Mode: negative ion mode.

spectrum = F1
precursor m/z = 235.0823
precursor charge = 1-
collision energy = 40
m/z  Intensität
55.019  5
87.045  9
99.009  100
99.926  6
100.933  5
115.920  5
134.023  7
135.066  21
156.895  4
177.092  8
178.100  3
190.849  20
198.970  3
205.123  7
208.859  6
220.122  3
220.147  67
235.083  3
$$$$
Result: The ion is C9H15O7-. RT 5.3 min.

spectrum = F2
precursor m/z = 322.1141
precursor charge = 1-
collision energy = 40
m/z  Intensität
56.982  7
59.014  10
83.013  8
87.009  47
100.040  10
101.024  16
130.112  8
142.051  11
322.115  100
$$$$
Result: Ion C12H20NO9-, likely [M-H]- of C12H21NO9; structure open. Class: Organooxygen compounds. RT 5.0 min.
Possible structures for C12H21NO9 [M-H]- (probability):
  COC(=O)C1(O)CC(O)C(NC(C)=O)C(C(O)C(O)CO)O1: 0.30
  COC1(C(=O)O)CC(O)C(NC(C)=O)C(C(O)C(O)CO)O1: 0.14
  COC(C(O)CO)C1OC(O)(C(=O)O)CC(O)C1NC(C)=O: 0.08
  NC1C(OC2C3COC(O3)C(O)C2O)OC(CO)C(O)C1O: 0.05
  COCC(O)C(O)C1OC(O)(C(=O)O)CC(O)C1NC(C)=O: 0.05
  something else: 0.38

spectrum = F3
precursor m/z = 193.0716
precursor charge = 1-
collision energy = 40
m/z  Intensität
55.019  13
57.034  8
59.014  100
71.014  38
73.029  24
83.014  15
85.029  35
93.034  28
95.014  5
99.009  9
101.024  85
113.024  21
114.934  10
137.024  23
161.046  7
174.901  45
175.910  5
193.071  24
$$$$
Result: The ion is C7H13O6-. Class: Organooxygen compounds. RT 5.2 min.
Possible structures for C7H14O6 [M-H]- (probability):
  Methyl beta-galactoside, COC1OC(CO)C(O)C(O)C1O: 0.23
  Methyl alpha-glucofuranoside, COC1OC(C(O)CO)C(O)C1O: 0.11
  2-(2-hydroxyethoxy)-5-(hydroxymethyl)oxolane-3,4-diol, OCCOC1OC(CO)C(O)C1O: 0.04
  methyl alpha-fructofuranoside, COC1(CO)OC(CO)C(O)C1O: 0.03
  something else: 0.59

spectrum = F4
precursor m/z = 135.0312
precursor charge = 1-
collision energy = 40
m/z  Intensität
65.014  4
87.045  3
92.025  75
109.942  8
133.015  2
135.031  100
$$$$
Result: The ion is C5H3N4O-. Class: Imidazopyrimidines. RT 5.2 min.

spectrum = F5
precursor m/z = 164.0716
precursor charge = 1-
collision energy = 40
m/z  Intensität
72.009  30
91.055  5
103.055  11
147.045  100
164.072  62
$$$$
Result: Best structure, with high confidence: Phenylalanine, NC(Cc1ccccc1)C(=O)O (C9H11NO2, [M-H]-). Class: Carboxylic acids and derivatives. RT 5.2 min.
Possible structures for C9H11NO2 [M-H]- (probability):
  Phenylalanine, NC(Cc1ccccc1)C(=O)O: 0.97
  something else: 0.03

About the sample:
Acquired on: Thermo Q Exactive HF-X Orbitrap
Run type: pooled QC
Method: data-dependent MS/MS, negative mode
Sample: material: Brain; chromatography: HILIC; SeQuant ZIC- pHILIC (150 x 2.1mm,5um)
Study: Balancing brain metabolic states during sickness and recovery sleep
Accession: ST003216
